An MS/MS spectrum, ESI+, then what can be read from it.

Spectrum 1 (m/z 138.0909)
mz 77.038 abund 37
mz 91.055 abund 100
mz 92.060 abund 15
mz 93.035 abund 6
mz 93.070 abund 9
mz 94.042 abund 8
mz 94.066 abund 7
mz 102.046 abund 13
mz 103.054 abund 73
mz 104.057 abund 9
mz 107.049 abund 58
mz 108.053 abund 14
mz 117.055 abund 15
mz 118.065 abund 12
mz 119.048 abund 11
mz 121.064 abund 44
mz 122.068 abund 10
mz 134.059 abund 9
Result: Ion formula C8H12NO+; adduct and structure open. Confidence 1.00. Retention time: 33 s.
Annotated peaks: 121.064 = C8H9O+ (NH3 lost) | 107.049 = C7H7O+ (CH5N lost) | 103.054 = C8H7+ (H2O + NH3 lost) | 102.046 = C8H6+• | 94.066 = C6H8N+ (C2H4O lost) | 93.070 = C7H9+ (CH3NO lost) | 91.055 = C7H7+ (CH5NO lost) | 77.038 = C6H5+ (C2H7NO lost)

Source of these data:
Species: Solanum tuberosum
Mass spectrometer: maXis Impact
Study design: Metabolites of potato tubers were profiled by C18 LC-MS/MS in positive mode. Six potato types with white, red or purple flesh were compared after six processing methods (raw, baked, fried, chipped, microwaved, steamed), with three replicates each.
Preparation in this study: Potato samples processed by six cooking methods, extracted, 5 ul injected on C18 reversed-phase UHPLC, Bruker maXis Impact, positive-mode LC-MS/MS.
Run details: method: C18 reversed-phase, positive polarity, maXis Impact; material: potato tuber; strain: Russet Burbank; treatment: Microwaved; flesh color: White
Dataset: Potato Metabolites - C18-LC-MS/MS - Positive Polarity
